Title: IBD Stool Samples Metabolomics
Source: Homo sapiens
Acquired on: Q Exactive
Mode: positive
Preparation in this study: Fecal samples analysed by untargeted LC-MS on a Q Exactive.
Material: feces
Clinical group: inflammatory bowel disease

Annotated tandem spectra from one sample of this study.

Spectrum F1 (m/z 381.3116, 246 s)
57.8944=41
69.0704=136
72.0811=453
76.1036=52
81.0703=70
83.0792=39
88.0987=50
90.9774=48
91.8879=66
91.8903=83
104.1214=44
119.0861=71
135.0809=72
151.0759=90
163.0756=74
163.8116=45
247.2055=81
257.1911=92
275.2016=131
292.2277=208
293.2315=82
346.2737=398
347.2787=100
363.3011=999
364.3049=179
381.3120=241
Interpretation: Likely formula C22H40N2O3 ([M+H]+, ion C22H41N2O3+). Confidence 0.93.
Peak formulas, by exact mass: 69.0704 C5H9+; 72.0811 C4H10N+; 81.0703 C6H9+; 119.0861 C9H11+; 135.0809 C9H11O+; 151.0759 C9H11O2+; 163.0756 C10H11O2+; 247.2055 C17H27O+; 292.2277 C18H30NO2+ (C4H11NO lost); 363.3011 C22H39N2O2+ (H2O lost); 381.3120 precursor

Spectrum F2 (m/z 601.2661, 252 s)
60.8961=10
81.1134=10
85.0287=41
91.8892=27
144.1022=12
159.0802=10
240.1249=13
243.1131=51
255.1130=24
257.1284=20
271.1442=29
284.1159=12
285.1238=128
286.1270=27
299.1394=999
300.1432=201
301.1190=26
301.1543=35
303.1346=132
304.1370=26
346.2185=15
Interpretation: Ion formula C33H37N4O7+; adduct and structure open. Class: Tetrapyrroles and derivatives. Confidence 0.95.
Peak formulas, by exact mass: 85.0287 C4H5O2+; 243.1131 C14H15N2O2+; 285.1238 C16H17N2O3+; 299.1394 C17H19N2O3+; 303.1346 C16H19N2O4+

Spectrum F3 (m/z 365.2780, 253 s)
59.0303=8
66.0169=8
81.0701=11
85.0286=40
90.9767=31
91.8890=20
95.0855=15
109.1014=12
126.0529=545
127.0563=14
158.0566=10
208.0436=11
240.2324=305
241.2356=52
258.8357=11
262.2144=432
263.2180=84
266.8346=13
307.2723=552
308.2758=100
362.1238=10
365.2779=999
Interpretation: [M+Na]+ of C19H38N2O3: Lauramidopropyl betaine, CCCCCCCCCCCC(=O)NCCC[N+](C)(C)CC(=O)[O-], or an isomer much like it. Class: Carboxylic acids and derivatives. Confidence 0.92.
Peak formulas, by exact mass: 85.0286 C4H5O2+; 126.0529 C4H9NNaO2+; 240.2324 C15H30NO+; 262.2144 C15H29NNaO+; 307.2723 C17H36N2NaO+ (C2H2O2 lost); 365.2779 precursor
Chance of each structure for C19H38N2O3 [M+Na]+: Lauramidopropyl betaine, CCCCCCCCCCCC(=O)NCCC[N+](C)(C)CC(=O)[O-] (0.92); something else (0.08)

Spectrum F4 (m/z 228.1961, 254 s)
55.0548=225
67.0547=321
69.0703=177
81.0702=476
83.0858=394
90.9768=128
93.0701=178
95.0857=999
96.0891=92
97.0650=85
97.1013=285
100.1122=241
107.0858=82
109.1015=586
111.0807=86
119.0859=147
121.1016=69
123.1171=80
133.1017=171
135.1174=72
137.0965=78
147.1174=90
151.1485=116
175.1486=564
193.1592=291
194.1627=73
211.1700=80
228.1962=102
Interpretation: Ion formula C13H26NO2+; adduct and structure open. Class: Fatty Acyls. Confidence 1.00.
Peak formulas, by exact mass: 55.0548 C4H7+; 67.0547 C5H7+; 69.0703 C5H9+; 81.0702 C6H9+; 83.0858 C6H11+; 93.0701 C7H9+; 95.0857 C7H11+; 97.0650 C6H9O+; 97.1013 C7H13+; 100.1122 C6H14N+; 107.0858 C8H11+; 109.1015 C8H13+; 111.0807 C7H11O+; 119.0859 C9H11+; 121.1016 C9H13+; 123.1171 C9H15+; 133.1017 C10H13+ (C3H13NO2 lost); 135.1174 C10H15+ (C3H11NO2 lost); 147.1174 C11H15+ (C2H11NO2 lost); 151.1485 C11H19+ (C2H7NO2 lost); 175.1486 C13H19+ (2 H2O + NH3 lost); 193.1592 C13H21O+ (H2O + NH3 lost); 211.1700 C13H23O2+ (NH3 lost); 228.1962 precursor

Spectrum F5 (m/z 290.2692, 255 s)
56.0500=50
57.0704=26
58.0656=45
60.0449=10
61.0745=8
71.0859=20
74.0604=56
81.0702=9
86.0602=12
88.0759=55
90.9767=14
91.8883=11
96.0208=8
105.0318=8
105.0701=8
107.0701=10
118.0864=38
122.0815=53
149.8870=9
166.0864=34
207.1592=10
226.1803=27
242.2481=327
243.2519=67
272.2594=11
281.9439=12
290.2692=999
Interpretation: Ion formula C16H36NO3+; adduct and structure open. Class: Organonitrogen compounds. Confidence 0.99.
Peak formulas, by exact mass: 56.0500 C3H6N+; 57.0704 C4H9+; 58.0656 C3H8N+; 71.0859 C5H11+; 74.0604 C3H8NO+; 88.0759 C4H10NO+; 118.0864 C5H12NO2+; 122.0815 C4H12NO3+; 242.2481 C15H32NO+ (CH4O2 lost); 290.2692 precursor

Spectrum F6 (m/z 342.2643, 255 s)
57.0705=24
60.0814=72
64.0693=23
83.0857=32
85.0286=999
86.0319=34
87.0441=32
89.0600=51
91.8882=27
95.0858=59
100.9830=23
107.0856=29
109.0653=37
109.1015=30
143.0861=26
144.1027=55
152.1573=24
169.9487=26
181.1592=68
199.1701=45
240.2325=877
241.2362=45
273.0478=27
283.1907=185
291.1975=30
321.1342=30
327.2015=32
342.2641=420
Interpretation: Level 3: CAR 12:1 | C19H35NO4 | [M+H]+. Double-bond position and branching are not determined.
Peak formulas, by exact mass: 60.0814 C3H10N+; 85.0286 C4H5O2+; 95.0858 C7H11+; 144.1027 C7H14NO2+; 181.1592 C12H21O+; 199.1701 C12H23O2+; 240.2325 C15H30NO+; 283.1907 C16H27O4+ (C3H9N lost); 342.2641 precursor

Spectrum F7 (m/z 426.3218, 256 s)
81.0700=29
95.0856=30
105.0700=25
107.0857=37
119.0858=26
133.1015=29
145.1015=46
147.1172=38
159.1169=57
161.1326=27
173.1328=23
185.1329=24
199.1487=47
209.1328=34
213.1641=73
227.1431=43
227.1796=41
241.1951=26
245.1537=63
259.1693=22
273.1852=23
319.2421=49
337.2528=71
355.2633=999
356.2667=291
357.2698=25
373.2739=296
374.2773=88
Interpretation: C24H40O5, seen as [M+NH4]+. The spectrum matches cholic acid, CC(CCC(=O)O)C1CCC2C3C(O)CC4CC(O)CCC4(C)C3CC(O)C12C (MSI level 2). Class: Lipids and lipid-like molecules / Steroids and steroid derivatives.
Peak formulas, by exact mass: 81.0700 C6H9+; 95.0856 C7H11+; 105.0700 C8H9+; 107.0857 C8H11+; 119.0858 C9H11+; 133.1015 C10H13+; 145.1015 C11H13+; 147.1172 C11H15+; 159.1169 C12H15+; 161.1326 C12H17+; 173.1328 C13H17+; 185.1329 C14H17+; 199.1487 C15H19+; 209.1328 C16H17+; 213.1641 C16H21+; 227.1431 C16H19O+; 227.1796 C17H23+; 337.2528 C24H33O+ (H11NO4 lost); 355.2633 C24H35O2+ (H9NO3 lost); 373.2739 C24H37O3+ (2 H2O + NH3 lost)

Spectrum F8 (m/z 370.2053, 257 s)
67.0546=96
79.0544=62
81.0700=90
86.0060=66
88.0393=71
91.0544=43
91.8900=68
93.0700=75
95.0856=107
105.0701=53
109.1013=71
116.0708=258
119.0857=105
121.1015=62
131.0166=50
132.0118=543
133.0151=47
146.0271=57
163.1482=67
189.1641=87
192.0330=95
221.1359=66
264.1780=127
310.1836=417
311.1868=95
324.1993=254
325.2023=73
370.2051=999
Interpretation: Likely formula C19H31NO4S ([M+H]+, ion C19H32NO4S+). Class: Carboxylic acids and derivatives. Confidence 0.87.
Peak formulas, by exact mass: 67.0546 C5H7+; 79.0544 C6H7+; 81.0700 C6H9+; 86.0060 C3H4NS+; 88.0393 C3H6NO2+; 91.0544 C7H7+; 93.0700 C7H9+; 95.0856 C7H11+; 105.0701 C8H9+; 109.1013 C8H13+; 116.0708 C5H10NO2+; 119.0857 C9H11+; 121.1015 C9H13+; 131.0166 C5H7O2S+; 132.0118 C4H6NO2S+; 146.0271 C5H8NO2S+; 163.1482 C12H19+; 189.1641 C14H21+; 192.0330 C6H10NO4S+; 264.1780 C16H26NS+; 310.1836 C17H28NO2S+ (C2H4O2 lost); 324.1993 C18H30NO2S+ (CH2O2 lost); 370.2051 precursor

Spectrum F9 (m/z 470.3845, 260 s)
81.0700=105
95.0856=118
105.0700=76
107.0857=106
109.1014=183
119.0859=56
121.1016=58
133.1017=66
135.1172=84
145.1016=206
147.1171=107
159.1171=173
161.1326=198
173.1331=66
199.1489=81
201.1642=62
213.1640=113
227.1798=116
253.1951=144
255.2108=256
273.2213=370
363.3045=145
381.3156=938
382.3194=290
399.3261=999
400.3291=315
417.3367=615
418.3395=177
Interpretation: Likely formula C27H48O5 ([M+NH4]+, ion C27H52NO5+). Class: Steroids and steroid derivatives. Confidence 0.99.
Peak formulas, by exact mass: 81.0700 C6H9+; 95.0856 C7H11+; 105.0700 C8H9+; 107.0857 C8H11+; 109.1014 C8H13+; 119.0859 C9H11+; 121.1016 C9H13+; 133.1017 C10H13+; 135.1172 C10H15+; 145.1016 C11H13+; 147.1171 C11H15+; 159.1171 C12H15+; 161.1326 C12H17+; 173.1331 C13H17+; 199.1489 C15H19+; 201.1642 C15H21+; 213.1640 C16H21+; 227.1798 C17H23+; 253.1951 C19H25+; 255.2108 C19H27+; 381.3156 C27H41O+ (H11NO4 lost); 399.3261 C27H43O2+ (H9NO3 lost); 417.3367 C27H45O3+ (2 H2O + NH3 lost)
Chance of each structure for C27H48O5 [M+NH4]+: 5beta-Bufol, CC(CCCC(C)(O)CO)C1CCC2C3C(O)CC4CC(O)CCC4(C)C3CC(O)C12C (0.14); 5b-Cholestane-3a,7a,12a,24,25-pentol, CC(CCC(O)C(C)(C)O)C1CCC2C3C(O)CC4CC(O)CCC4(C)C3CC(O)C12C (0.08); 5b-Cholestane-3a,7a,12a,23R,25-pentol, CC(CC(O)CC(C)(C)O)C1CCC2C3C(O)CC4CC(O)CCC4(C)C3CC(O)C12C (0.05); 5beta-cholestane-3alpha,7alpha,12alpha,24,26-pentol, CC(CO)C(O)CCC(C)C1CCC2C3C(O)CC4CC(O)CCC4(C)C3CC(O)C12C (0.04); something else (0.69)

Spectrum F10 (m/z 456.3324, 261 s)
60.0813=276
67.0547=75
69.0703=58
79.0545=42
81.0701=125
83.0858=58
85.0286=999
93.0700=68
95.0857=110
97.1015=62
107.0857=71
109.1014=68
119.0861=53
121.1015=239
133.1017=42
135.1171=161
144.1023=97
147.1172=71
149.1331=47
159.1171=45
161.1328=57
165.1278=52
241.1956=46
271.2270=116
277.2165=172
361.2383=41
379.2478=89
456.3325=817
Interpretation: Lipid: CAR 18:2;O2 (C25H45NO6, [M+H]+).
Peak formulas, by exact mass: 60.0813 C3H10N+; 67.0547 C5H7+; 69.0703 C5H9+; 79.0545 C6H7+; 81.0701 C6H9+; 83.0858 C6H11+; 85.0286 C4H5O2+; 93.0700 C7H9+; 95.0857 C7H11+; 97.1015 C7H13+; 107.0857 C8H11+; 109.1014 C8H13+; 119.0861 C9H11+; 121.1015 C9H13+; 133.1017 C10H13+; 135.1171 C10H15+; 144.1023 C7H14NO2+; 147.1172 C11H15+; 149.1331 C11H17+; 159.1171 C12H15+; 161.1328 C12H17+; 165.1278 C11H17O+; 241.1956 C18H25+; 271.2270 C16H31O3+; 277.2165 C18H29O2+; 361.2383 C22H33O4+ (C3H13NO2 lost); 379.2478 C22H35O5+ (C3H11NO lost); 456.3325 precursor

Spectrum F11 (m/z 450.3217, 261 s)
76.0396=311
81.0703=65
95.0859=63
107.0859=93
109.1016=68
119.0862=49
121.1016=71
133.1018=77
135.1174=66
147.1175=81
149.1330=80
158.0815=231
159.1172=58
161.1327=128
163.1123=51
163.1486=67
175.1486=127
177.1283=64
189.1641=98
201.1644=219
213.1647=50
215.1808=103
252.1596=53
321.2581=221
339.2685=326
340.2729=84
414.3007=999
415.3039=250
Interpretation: C26H43NO5, seen as [M+H]+. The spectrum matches Glycoursodeoxycholic acid, CC(CCC(=O)NCC(=O)O)C1CCC2C3C(O)CC4CC(O)CCC4(C)C3CCC12C (MSI level 2). Belongs to Lipids and lipid-like molecules / Steroids and steroid derivatives.
Peak formulas, by exact mass: 76.0396 C2H6NO2+; 81.0703 C6H9+; 95.0859 C7H11+; 107.0859 C8H11+; 109.1016 C8H13+; 119.0862 C9H11+; 121.1016 C9H13+; 133.1018 C10H13+; 135.1174 C10H15+; 147.1175 C11H15+; 149.1330 C11H17+; 158.0815 C7H12NO3+ (*C(C)CCC(=O)NCC(=O)O); 159.1172 C12H15+; 161.1327 C12H17+; 163.1123 C11H15O+; 163.1486 C12H19+; 175.1486 C13H19+; 177.1283 C12H17O+; 189.1641 C14H21+; 201.1644 C15H21+; 213.1647 C16H21+; 215.1808 C16H23+; 252.1596 C14H22NO3+; 321.2581 C24H33+; 339.2685 C24H35O+; 414.3007 C26H40NO3+ (2 H2O lost)

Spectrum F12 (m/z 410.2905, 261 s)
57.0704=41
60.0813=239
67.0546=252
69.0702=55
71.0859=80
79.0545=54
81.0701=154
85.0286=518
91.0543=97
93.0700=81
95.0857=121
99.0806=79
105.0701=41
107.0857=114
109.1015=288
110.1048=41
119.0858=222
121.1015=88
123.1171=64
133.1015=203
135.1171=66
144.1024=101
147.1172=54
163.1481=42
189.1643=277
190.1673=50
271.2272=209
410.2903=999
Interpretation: [M+H]+ of CAR 16:3;O, C23H39NO5 (rule-based lipid annotation).
Peak formulas, by exact mass: 57.0704 C4H9+; 60.0813 C3H10N+; 67.0546 C5H7+; 69.0702 C5H9+; 71.0859 C5H11+; 79.0545 C6H7+; 81.0701 C6H9+; 85.0286 C4H5O2+; 91.0543 C7H7+; 93.0700 C7H9+; 95.0857 C7H11+; 99.0806 C6H11O+; 105.0701 C8H9+; 107.0857 C8H11+; 109.1015 C8H13+; 119.0858 C9H11+; 121.1015 C9H13+; 123.1171 C9H15+; 133.1015 C10H13+; 135.1171 C10H15+; 144.1024 C7H14NO2+; 147.1172 C11H15+; 163.1481 C12H19+; 189.1643 C14H21+; 271.2272 C16H31O3+; 410.2903 precursor

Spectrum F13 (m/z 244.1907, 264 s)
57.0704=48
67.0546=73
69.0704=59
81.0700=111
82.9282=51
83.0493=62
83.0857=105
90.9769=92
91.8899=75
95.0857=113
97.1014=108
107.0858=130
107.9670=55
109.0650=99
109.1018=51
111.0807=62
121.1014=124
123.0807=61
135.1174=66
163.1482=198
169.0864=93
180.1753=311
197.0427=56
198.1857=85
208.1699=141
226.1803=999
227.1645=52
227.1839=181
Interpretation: Likely formula C13H25NO3 ([M+H]+, ion C13H26NO3+). Class: Fatty Acyls. Confidence 0.94.
Peak formulas, by exact mass: 57.0704 C4H9+; 67.0546 C5H7+; 69.0704 C5H9+; 81.0700 C6H9+; 83.0493 C5H7O+; 83.0857 C6H11+; 95.0857 C7H11+; 97.1014 C7H13+; 107.0858 C8H11+; 109.0650 C7H9O+; 109.1018 C8H13+; 111.0807 C7H11O+; 121.1014 C9H13+; 123.0807 C8H11O+; 135.1174 C10H15+; 163.1482 C12H19+ (CH7NO3 lost); 180.1753 C12H22N+ (CH2O2 + H2O lost); 198.1857 C12H24NO+ (CH2O2 lost); 208.1699 C13H22NO+ (2 H2O lost); 226.1803 C13H24NO2+ (H2O lost); 227.1645 C13H23O3+ (NH3 lost)
Chance of each structure for C13H25NO3 [M+H]+: 13-amino-13-oxotridecanoic acid, NC(=O)CCCCCCCCCCCC(=O)O (in silico) (0.21); something else (0.79)

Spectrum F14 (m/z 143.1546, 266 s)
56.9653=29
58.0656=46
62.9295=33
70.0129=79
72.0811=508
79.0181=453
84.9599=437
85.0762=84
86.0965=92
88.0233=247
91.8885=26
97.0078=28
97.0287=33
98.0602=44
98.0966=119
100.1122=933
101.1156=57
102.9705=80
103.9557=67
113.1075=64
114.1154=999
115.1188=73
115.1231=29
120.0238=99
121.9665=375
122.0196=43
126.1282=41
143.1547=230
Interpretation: Ion formula C8H19N2+; adduct and structure open. Confidence 0.90.
Peak formulas, by exact mass: 58.0656 C3H8N+ (C5H11N lost); 72.0811 C4H10N+ (C4H9N lost); 85.0762 C4H9N2+ (C4H10 lost); 86.0965 C5H12N+ (C3H7N lost); 98.0966 C6H12N+ (C2H7N lost); 100.1122 C6H14N+ (C2H5N lost); 113.1075 C6H13N2+ (C2H6 lost); 126.1282 C8H16N+ (NH3 lost); 143.1547 precursor

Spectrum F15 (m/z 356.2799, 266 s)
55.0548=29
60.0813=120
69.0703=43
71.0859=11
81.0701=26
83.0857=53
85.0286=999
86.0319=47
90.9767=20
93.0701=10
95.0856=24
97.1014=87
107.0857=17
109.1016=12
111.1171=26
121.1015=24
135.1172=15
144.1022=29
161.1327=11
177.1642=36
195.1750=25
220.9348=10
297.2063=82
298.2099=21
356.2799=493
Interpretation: CAR 13:1, C20H37NO4, [M+H]+; acylcarnitine by its class-specific fragments.
Peak formulas, by exact mass: 60.0813 C3H10N+; 69.0703 C5H9+; 83.0857 C6H11+; 85.0286 C4H5O2+; 97.1014 C7H13+; 297.2063 C17H29O4+ (C3H9N lost); 356.2799 precursor

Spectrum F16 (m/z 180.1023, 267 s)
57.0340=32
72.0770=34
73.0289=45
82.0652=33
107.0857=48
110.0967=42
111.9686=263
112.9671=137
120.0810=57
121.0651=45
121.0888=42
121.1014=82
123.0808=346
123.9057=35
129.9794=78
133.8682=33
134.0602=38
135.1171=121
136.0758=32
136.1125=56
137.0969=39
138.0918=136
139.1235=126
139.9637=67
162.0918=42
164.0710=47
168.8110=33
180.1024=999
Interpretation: Ion formula C10H14NO2+; adduct and structure open. Confidence 0.95.
Peak formulas, by exact mass: 57.0340 C3H5O+; 73.0289 C3H5O2+; 82.0652 C5H8N+ (C5H6O2 lost); 107.0857 C8H11+ (C2H3NO2 lost); 110.0967 C7H12N+ (C3H2O2 lost); 120.0810 C8H10N+ (C2H4O2 lost); 121.0651 C8H9O+ (C2H5NO lost); 121.0888 C8H11N+•; 121.1014 C9H13+ (CHNO2 lost); 123.0808 C8H11O+ (C2H3NO lost); 134.0602 C8H8NO+ (C2H6O lost); 136.0758 C8H10NO+ (C2H4O lost); 136.1125 C9H14N+ (CO2 lost); 137.0969 C9H13O+ (HNCO lost); 138.0918 C8H12NO+ (C2H2O lost); 162.0918 C10H12NO+ (H2O lost); 164.0710 C9H10NO2+ (CH4 lost); 180.1024 precursor
Chance of each structure for C10H13NO2 [M+H]+: XMC, CNC(=O)Oc1cc(C)cc(C)c1 (0.07); Xylylcarb, CNC(=O)Oc1ccc(C)c(C)c1 (0.03); N-(2,6-dimethylphenyl)-N-hydroxyacetamide, CC(=O)N(O)c1c(C)cccc1C (0.03); something else (0.87)

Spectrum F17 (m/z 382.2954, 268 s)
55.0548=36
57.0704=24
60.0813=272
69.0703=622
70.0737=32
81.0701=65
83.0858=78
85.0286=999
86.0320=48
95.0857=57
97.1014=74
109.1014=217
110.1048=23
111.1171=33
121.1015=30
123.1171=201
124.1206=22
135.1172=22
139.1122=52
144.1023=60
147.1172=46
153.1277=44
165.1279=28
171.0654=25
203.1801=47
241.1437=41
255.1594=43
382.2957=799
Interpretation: Level 3: related to CAR 18:2, with -C3H6 (-42.0470 Da). Ion C22H40NO4+, neutral C22H39NO4. Likely change: C3H6 fewer (shorter chain). Treat the relationship as a lead only.
Peak formulas, by exact mass: 55.0548 C4H7+; 57.0704 C4H9+; 60.0813 C3H10N+; 69.0703 C5H9+; 81.0701 C6H9+; 83.0858 C6H11+; 85.0286 C4H5O2+; 95.0857 C7H11+; 97.1014 C7H13+; 109.1014 C8H13+; 111.1171 C8H15+; 121.1015 C9H13+; 123.1171 C9H15+; 144.1023 C7H14NO2+; 147.1172 C11H15+; 203.1801 C15H23+; 382.2957 precursor

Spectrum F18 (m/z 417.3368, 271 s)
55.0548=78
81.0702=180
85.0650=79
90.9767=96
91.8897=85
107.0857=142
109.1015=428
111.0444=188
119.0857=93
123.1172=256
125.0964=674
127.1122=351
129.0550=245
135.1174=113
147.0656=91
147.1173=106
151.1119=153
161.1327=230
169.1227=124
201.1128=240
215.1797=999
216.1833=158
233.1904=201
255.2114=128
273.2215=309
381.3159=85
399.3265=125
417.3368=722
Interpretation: Ion formula C27H45O3+; adduct and structure open. Confidence 1.00.
Peak formulas, by exact mass: 55.0548 C4H7+; 81.0702 C6H9+; 85.0650 C5H9O+; 107.0857 C8H11+; 109.1015 C8H13+; 111.0444 C6H7O2+; 119.0857 C9H11+; 123.1172 C9H15+; 125.0964 C8H13O+; 127.1122 C8H15O+; 129.0550 C6H9O3+; 135.1174 C10H15+; 147.1173 C11H15+; 151.1119 C10H15O+; 161.1327 C12H17+; 169.1227 C10H17O2+; 215.1797 C16H23+; 233.1904 C16H25O+; 255.2114 C19H27+; 273.2215 C19H29O+; 381.3159 C27H41O+ (2 H2O lost); 399.3265 C27H43O2+ (H2O lost); 417.3368 precursor

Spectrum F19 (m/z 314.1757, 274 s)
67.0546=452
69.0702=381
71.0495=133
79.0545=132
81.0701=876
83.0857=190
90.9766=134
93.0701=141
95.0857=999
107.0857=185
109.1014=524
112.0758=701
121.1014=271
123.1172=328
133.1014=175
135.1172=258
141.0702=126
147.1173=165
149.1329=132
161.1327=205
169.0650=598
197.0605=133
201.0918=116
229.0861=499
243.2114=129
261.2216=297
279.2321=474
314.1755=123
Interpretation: Ion formula C19H24NO3+; adduct and structure open. Confidence 0.97.
Peak formulas, by exact mass: 67.0546 C5H7+; 69.0702 C5H9+; 71.0495 C4H7O+; 79.0545 C6H7+; 81.0701 C6H9+; 83.0857 C6H11+; 93.0701 C7H9+; 95.0857 C7H11+; 107.0857 C8H11+; 109.1014 C8H13+; 112.0758 C6H10NO+; 121.1014 C9H13+; 123.1172 C9H15+; 133.1014 C10H13+; 135.1172 C10H15+; 141.0702 C11H9+; 147.1173 C11H15+; 149.1329 C11H17+; 161.1327 C12H17+; 169.0650 C12H9O+; 197.0605 C13H9O2+; 201.0918 C13H13O2+; 229.0861 C14H13O3+ (C5H11N lost); 314.1755 precursor

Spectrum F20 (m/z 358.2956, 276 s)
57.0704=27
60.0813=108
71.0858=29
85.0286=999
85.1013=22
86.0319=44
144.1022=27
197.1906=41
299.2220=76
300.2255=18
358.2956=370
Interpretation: Level 3: CAR 13:0 | C20H39NO4 | [M+H]+.
Peak formulas, by exact mass: 60.0813 C3H10N+; 85.0286 C4H5O2+; 197.1906 C13H25O+; 299.2220 C17H31O4+ (C3H9N lost); 358.2956 precursor

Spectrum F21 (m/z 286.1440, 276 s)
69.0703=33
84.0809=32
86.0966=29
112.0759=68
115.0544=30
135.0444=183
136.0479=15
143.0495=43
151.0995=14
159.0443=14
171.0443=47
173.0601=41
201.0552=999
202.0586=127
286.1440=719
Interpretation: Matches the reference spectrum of Piperine. Formula C17H19NO3, ion [M+H]+, structure O=C(C=CC=Cc1ccc2c(c1)OCO2)N1CCCCC1. Compound class: Alkaloids and derivatives.
Peak formulas, by exact mass: 69.0703 C5H9+; 84.0809 C5H10N+ tetrahydropyridinium (piperidine type); 86.0966 C5H12N+ (*N1CCCCC1); 112.0759 C6H10NO+ (*C(=O)N1CCCCC1); 115.0544 C9H7+; 135.0444 C8H7O2+; 143.0495 C10H7O+; 159.0443 C10H7O2+; 171.0443 C11H7O2+; 173.0601 C11H9O2+ (*C=CC=Cc1ccc2c(c1)OCO2); 201.0552 C12H9O3+ (*C(=O)C=CC=Cc1ccc2c(c1)OCO2); 286.1440 precursor

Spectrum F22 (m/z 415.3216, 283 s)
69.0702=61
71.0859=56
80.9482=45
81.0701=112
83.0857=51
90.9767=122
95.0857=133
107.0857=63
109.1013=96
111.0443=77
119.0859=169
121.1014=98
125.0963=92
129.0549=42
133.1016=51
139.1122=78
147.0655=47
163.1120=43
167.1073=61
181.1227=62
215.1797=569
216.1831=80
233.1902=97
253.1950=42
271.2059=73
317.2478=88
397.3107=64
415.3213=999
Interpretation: Ion formula C27H43O3+; adduct and structure open. Confidence 1.00.
Peak formulas, by exact mass: 69.0702 C5H9+; 71.0859 C5H11+; 81.0701 C6H9+; 83.0857 C6H11+; 95.0857 C7H11+; 107.0857 C8H11+; 109.1013 C8H13+; 111.0443 C6H7O2+; 119.0859 C9H11+; 121.1014 C9H13+; 125.0963 C8H13O+; 129.0549 C6H9O3+; 133.1016 C10H13+; 139.1122 C9H15O+; 163.1120 C11H15O+; 167.1073 C10H15O2+; 181.1227 C11H17O2+; 215.1797 C16H23+; 233.1902 C16H25O+; 253.1950 C19H25+; 271.2059 C19H27O+; 317.2478 C21H33O2+ (C6H10O lost); 397.3107 C27H41O2+ (H2O lost); 415.3213 precursor
